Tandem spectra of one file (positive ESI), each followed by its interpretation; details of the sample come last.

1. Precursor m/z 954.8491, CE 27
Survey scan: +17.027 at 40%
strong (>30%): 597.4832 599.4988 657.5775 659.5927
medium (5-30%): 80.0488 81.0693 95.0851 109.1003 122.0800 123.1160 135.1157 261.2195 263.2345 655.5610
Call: Lipid: TG 58:5 (C61H108O6, [M+NH4]+). Retention time: 15.5 min.

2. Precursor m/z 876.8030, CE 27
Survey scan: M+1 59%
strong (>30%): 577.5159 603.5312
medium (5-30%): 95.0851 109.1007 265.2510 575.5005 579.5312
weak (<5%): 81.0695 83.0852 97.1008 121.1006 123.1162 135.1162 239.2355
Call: Main product ions: 603.5312 C39H71O4+, 579.5312 C37H71O4+, 577.5159 C37H69O4+, 575.5005 C37H67O4+, 265.2510 C18H33O+, 95.0851 C7H11+. Level 3: TG 52:2 | C55H102O6 | [M+NH4]+. Retention time: 15.5 min.

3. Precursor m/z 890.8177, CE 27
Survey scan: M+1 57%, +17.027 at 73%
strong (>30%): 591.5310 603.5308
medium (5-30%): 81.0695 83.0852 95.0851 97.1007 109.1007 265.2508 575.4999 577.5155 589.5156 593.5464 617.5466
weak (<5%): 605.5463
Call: Fragments: 617.5466 C40H73O4+, 603.5308 C39H71O4+, 593.5464 C38H73O4+, 591.5310 C38H71O4+, 589.5156 C38H69O4+, 575.4999 C37H67O4+. [M+NH4]+ of TG 53:2, C56H104O6 (rule-based lipid annotation). Retention time: 15.5 min.

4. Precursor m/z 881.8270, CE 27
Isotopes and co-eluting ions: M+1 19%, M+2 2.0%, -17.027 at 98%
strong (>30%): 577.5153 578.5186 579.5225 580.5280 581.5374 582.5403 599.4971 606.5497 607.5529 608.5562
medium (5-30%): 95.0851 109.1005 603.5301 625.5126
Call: The ion is C54H109N2O6+. This ion alone may not settle the call. (p = 0.98). Retention time: 15.5 min.

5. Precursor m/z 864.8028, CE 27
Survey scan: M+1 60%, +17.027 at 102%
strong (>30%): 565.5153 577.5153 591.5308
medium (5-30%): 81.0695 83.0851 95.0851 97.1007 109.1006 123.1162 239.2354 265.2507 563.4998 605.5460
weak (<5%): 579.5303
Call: triacylglycerol; TG 51:1; C54H102O6; [M+NH4]+. Retention time: 15.5 min.

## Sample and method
Organism or sample type: Helicoverpa armigera
Mass spectrometer: Thermo Fusion Tribrid Orbitrap
Study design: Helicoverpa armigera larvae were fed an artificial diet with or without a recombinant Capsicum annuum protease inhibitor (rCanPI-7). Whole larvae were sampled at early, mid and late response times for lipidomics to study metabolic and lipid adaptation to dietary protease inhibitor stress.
Run details: material: whole larvae; treatment: artificial diet (control); time: mid response (12-24 h); medium: artificial diet; method: positive mode
Dataset: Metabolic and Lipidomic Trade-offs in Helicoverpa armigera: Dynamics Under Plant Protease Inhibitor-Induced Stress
